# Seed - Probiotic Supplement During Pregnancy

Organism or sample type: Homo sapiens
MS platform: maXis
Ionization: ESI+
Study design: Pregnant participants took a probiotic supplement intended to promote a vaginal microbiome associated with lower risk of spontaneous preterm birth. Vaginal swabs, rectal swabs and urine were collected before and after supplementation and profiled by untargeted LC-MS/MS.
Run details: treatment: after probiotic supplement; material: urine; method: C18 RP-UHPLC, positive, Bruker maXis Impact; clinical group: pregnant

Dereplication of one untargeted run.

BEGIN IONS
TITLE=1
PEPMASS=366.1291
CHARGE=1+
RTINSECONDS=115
269.1630 3
242.0816 4
212.0728 3
206.0485 2
205.0441 2
197.0715 4
175.0786 3
174.0736 8
173.0705 100 C10H9N2O+
170.0604 3
157.0493 3
146.0607 44
145.0748 5 C9H9N2+
141.0174 8 C6H5O4+
134.0559 4
133.0514 35 C8H7NO+•
110.0731 3
END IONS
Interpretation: C16H20N3O7+; most likely C16H16N2O7 as [M+NH4]+. No structure assigned. Likely class: Organooxygen compounds.
Structure candidates for C16H16N2O7 [M+NH4]+, most likely first: N#CCc1c[nH]c2cccc(OC3OC(C(=O)O)C(O)C(O)C3O)c12 (in silico) (7%); N#CCc1c[nH]c2cc(OC3OC(C(=O)O)C(O)C(O)C3O)ccc12 (in silico) (6%); something else (87%)

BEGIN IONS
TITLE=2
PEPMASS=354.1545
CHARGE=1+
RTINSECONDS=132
354.1538 10 C17H24NO7+ precursor
244.9781 2
232.9843 2
181.0208 2
163.0065 1
153.0442 1
152.0413 10
151.0388 100 C8H7O3+
144.1033 3
85.0300 2
END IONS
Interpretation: Ion formula C17H24NO7+; adduct and structure open.

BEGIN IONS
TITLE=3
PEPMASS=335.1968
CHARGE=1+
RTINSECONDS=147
169.1335 70 C9H17N2O+
163.0554 9
162.0537 100 C9H8NO2+
144.0481 5
128.1064 8 C7H14NO+
113.0244 11
100.0753 98 C5H10NO+
72.0432 5
END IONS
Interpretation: Ion formula C18H27N2O4+; adduct and structure open. Likely class: Benzene and substituted derivatives.

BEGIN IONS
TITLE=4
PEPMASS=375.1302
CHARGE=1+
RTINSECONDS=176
375.1276 30 C17H19N4O6+ precursor
357.1220 24
339.1067 9 C17H15N4O4+
286.0996 4
285.0957 8
253.1380 4
244.0887 8
243.0871 100 C12H11N4O2+
216.0760 8 C11H10N3O2+
214.0968 6 C12H12N3O+
200.0831 8
199.0598 5 C9H11O5+
198.0634 6
195.0419 4
172.0869 14 C10H10N3+
165.0218 7
153.0901 9 C9H13O2+
121.0997 5
115.0378 5 C5H7O3+
107.0869 5
73.0302 4
END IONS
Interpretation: C17H19N4O6+; most likely C17H18N4O6 as [M+H]+. No structure assigned. Likely class: Pteridines and derivatives.
Structure candidates for C17H18N4O6 [M+H]+, most likely first: Cc1cc2nc3c(=O)[nH]c(=O)nc-3n(CC(O)C(O)C(=O)CO)c2cc1C (27%); Cc1cc2nc3c(=O)[nH]c(=O)nc-3n(CC3OC(O)C(O)C3O)c2cc1C (6%); something else (67%)

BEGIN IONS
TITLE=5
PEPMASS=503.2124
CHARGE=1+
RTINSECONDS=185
292.1648 9
291.1571 55
274.1528 7
273.1473 25 C17H21O3+
257.1523 4
256.1454 4
255.1367 32 C17H19O2+
245.1547 5
229.1203 4
223.1102 17 C16H15O+
190.0933 4
189.0898 15 C12H13O2+
187.0776 5
178.0951 4
177.0910 34 C11H13O2+
175.0763 10
167.1058 5 C10H15O2+
164.0774 11
163.0753 88 C10H11O2+
157.0653 8 C11H9O+
149.0964 7 C10H13O+
145.0646 6 C10H9O+
143.0496 4
138.0627 11
137.0592 100 C8H9O2+
131.0491 9 C9H7O+
121.1013 3
113.0601 3
END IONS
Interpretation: C23H35O12+; most likely C23H34O12 as [M+H]+. No structure assigned.

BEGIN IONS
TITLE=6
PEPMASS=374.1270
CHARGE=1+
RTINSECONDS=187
374.1281 19 C16H24NO7S+ precursor
295.1743 19
294.1698 100 C16H24NO4+
293.1604 6
277.1661 3
276.1595 14 C16H22NO3+
267.0921 3
243.0866 5 C11H15O6+
197.1168 5 C11H17O3+
194.0933 5
193.0859 14 C11H13O3+
184.1315 5
170.1184 7
165.0918 4
163.0720 4
156.1022 4 C8H14NO2+
150.0619 8
149.0598 39 C9H9O2+
147.0800 21 C10H11O+
143.0928 8
131.0481 19 C9H7O+
125.0858 4
123.0428 7 C7H7O2+
121.0988 4
103.0556 3
102.0913 93 C5H12NO+
100.0765 5
84.0805 40 C5H10N+
END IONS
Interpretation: C16H24NO7S+; most likely C16H23NO7S as [M+H]+. No structure assigned.
Structure candidates for C16H23NO7S [M+H]+, most likely first: O=C(CCCCc1ccc(O)c(OS(=O)(=O)O)c1)N1CCC(O)CC1 (46%); O=C(CCCCc1ccc(O)c(OS(=O)(=O)O)c1)N1CCCC(O)C1 (in silico) (3%); something else (51%)

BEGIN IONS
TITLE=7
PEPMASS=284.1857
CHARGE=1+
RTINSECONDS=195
284.1862 16 C15H26NO4+ precursor
239.1780 3
226.1152 2
225.1105 9
211.1496 4
197.1286 3
197.0827 3
183.1168 4
171.1151 2
165.0550 2
157.1015 3
155.0839 2
154.0624 2
145.1062 3
144.0997 9
143.0869 2
132.0875 1
131.0869 3
129.0755 2
123.0800 7 C8H11O+
105.0703 2
96.0883 2
95.0849 18 C7H11+
93.0701 3
87.0445 2
86.0317 6
85.0282 100 C4H5O2+
81.0715 3
END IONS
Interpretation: Ion formula C15H26NO4+; adduct and structure open. Likely class: Fatty Acyls.

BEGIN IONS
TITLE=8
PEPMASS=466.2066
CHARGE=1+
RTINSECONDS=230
344.1690 4
308.2484 1
307.2436 1
292.1770 3
291.1765 23
290.1751 100 C17H24NO3+
289.1375 2
273.1470 1
271.2067 2
205.0840 1
161.1328 2
154.1223 4 C9H16NO+
153.1152 3
152.1069 1
141.0224 2
139.0739 1
138.0943 2
138.0614 2
137.0596 15 C8H9O2+
113.0225 1
112.0757 1
107.0845 1
END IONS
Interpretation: C23H32NO9+; most likely C23H31NO9 as [M+H]+. No structure assigned.
Structure candidates for C23H31NO9 [M+H]+, most likely first: COc1cc(CCC=CC(=O)N2CCCCC2)ccc1OC1OC(C(=O)O)C(O)C(O)C1O (in silico) (19%); something else (81%)

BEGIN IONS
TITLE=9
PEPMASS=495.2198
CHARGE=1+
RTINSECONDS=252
495.2198 28 C23H36NaO10+ precursor
321.1931 2
321.1662 2
320.1915 18
319.1881 100 C17H28NaO4+
299.2396 1
269.1912 1
199.0207 4 C6H8NaO6+
181.0120 1
164.0776 1
163.0752 2
159.1163 2
138.0610 1
137.0592 4
END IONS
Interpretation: C23H36NaO10+; most likely C23H36O10 as [M+Na]+. No structure assigned.

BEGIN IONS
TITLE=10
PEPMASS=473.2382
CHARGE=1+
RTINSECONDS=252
279.1938 2
262.1887 7
261.1850 31 C17H25O2+
229.1582 4
207.1400 1
191.1064 3
187.1115 1
178.0928 3
177.0907 23 C11H13O2+
175.0764 1
173.0959 2
164.0782 8
163.0750 59 C10H11O2+
159.0808 2
159.0294 1
155.1428 2
151.0746 2
145.0646 6 C10H9O+
141.0183 3
138.0626 9
137.0592 100 C8H9O2+
131.0479 11 C9H7O+
122.0360 1
114.0665 2
103.0542 1
END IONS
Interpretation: C23H37O10+; most likely C23H36O10 as [M+H]+. No structure assigned. Likely class: Fatty Acyls.

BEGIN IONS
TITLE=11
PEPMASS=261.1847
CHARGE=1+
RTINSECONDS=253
261.1845 12 C17H25O2+ precursor
191.1073 6
177.0910 52 C11H13O2+
163.0746 100 C10H11O2+
161.0593 7 C10H9O2+
159.0800 13 C11H11O+
152.0775 5
151.0778 5
148.0504 6
146.0692 9
145.0643 63 C10H9O+
138.0633 5
137.0598 77 C8H9O2+
133.0654 10
132.0504 9
131.0813 9
131.0488 91 C9H7O+
122.0337 6
118.0713 6
117.0697 33 C9H9+
115.0553 6
105.0704 7 C8H9+
103.0534 38 C8H7+
94.0405 5
91.0553 5
79.0548 8 C6H7+
END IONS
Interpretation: Ion formula C17H25O2+; adduct and structure open. Likely class: Phenols. Co-elutes with 10, which gives this ion as a fragment: possibly formed in the source.

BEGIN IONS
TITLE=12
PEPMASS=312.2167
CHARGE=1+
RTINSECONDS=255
312.2165 13 C17H30NO4+ precursor
254.1449 5
253.1419 18 C14H21O4+
177.0262 4
151.1112 11 C10H15O+
149.0612 4
144.1034 12
133.0990 4
123.1159 15 C9H15+
119.0847 4
109.1010 27 C8H13+
109.0654 6 C7H9O+
85.0279 100 C4H5O2+
END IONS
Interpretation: Ion formula C17H30NO4+; adduct and structure open. Likely class: Fatty Acyls.

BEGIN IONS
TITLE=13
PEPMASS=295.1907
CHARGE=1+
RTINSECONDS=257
163.0757 23 C10H11O2+
138.0612 7
137.0594 87 C8H9O2+
132.0503 17
131.0484 100 C9H7O+
122.0360 12 C7H6O2+•
115.0554 4
104.0554 6
103.0537 23 C8H7+
71.0832 5
END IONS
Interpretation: C17H27O4+; most likely C17H26O4 as [M+H]+. No structure assigned.
Structure candidates for C17H26O4 [M+H]+, most likely first: 3-hydroxy-1-(4-hydroxy-3-methoxyphenyl)decan-5-one, CCCCCC(=O)CC(O)CCc1ccc(O)c(OC)c1 (in silico) (19%); something else (81%)

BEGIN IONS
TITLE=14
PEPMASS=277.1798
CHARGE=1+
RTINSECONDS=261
259.1655 2
233.0486 2
189.0896 6 C12H13O2+
179.0701 3
178.0925 10
177.0905 78 C11H13O2+
176.0780 3
175.0746 8 C11H11O2+
164.0465 3
163.0720 5
162.0666 29 C10H10O2+•
157.0626 2
152.9832 2
146.0682 11
145.0643 96 C10H9O+
144.0564 3
143.0480 6 C10H7O+
139.0644 2
138.0638 8
137.0592 100 C8H9O2+
131.0485 4
122.0365 11 C7H6O2+•
118.0734 3
117.0696 37 C9H9+
116.0600 2
115.0532 13 C9H7+
83.0852 2
81.0687 2
END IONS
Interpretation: Ion formula C17H25O3+; adduct and structure open.

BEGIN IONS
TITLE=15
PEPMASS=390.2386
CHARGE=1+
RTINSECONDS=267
390.2378 18 C21H32N3O4+ precursor
372.2248 1
357.1344 1
276.1965 1
259.1679 1
259.0292 1
257.0451 1
217.0173 2
214.0895 1
213.0888 2
180.0741 1
179.0697 16 C10H11O3+
177.0886 2
164.0458 10 C7H6N3O2+
151.0745 5 C9H11O2+
145.0661 1
141.1257 2
140.1441 1
138.0618 3
137.0588 78 C8H9O2+
122.0363 2
121.1019 1
115.0682 5
114.0659 100 C4H8N3O+
86.0708 2
END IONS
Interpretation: Best ion formula, uncertain: C21H32N3O4+. Another ion of the same compound would help confirm this.

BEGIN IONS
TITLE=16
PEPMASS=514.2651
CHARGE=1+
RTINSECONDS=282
459.1896 8
343.2719 7
342.2628 69 C19H36NO4+
339.1911 7
321.2041 12 C19H29O4+
321.1619 6
303.2047 5
301.2475 5
284.2455 5
283.2404 13 C21H31+
283.1891 18 C16H27O4+
215.1005 4
199.1467 4
190.1299 4
171.1156 4 C13H15+
167.0694 14 C9H11O3+
166.0970 10
165.0904 100 C10H13O2+
157.0480 14
151.1110 4 C10H15O+
145.0995 4
143.0823 4
141.0179 9 C6H5O4+
135.1157 4 C10H15+
113.0237 5 C5H5O3+
109.1018 6 C8H13+
95.0855 4 C7H11+
85.0280 27 C4H5O2+
END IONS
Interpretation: Ion formula C25H40NO10+; adduct and structure open.

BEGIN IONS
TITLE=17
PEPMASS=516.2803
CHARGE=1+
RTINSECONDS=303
459.2020 2
345.2033 7
305.2108 7 C19H29O3+
288.2039 2
287.2008 5 C19H27O2+
285.2557 4
217.0318 2
203.1782 1
199.0192 4
180.0743 3
179.0700 12 C10H11O3+
178.0944 8
177.0902 44 C11H13O2+
170.1610 2
169.1580 9 C11H21O+
163.0739 4
162.0667 2
159.0278 2
149.1331 2
145.0639 2
141.0190 5
138.0613 9
137.0592 100 C8H9O2+
135.1174 2
122.0362 1
113.0228 3
95.0852 2
85.0276 2
END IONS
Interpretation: C25H42NO10+; most likely C25H38O10 as [M+NH4]+. No structure assigned. Likely class: Fatty Acyls.
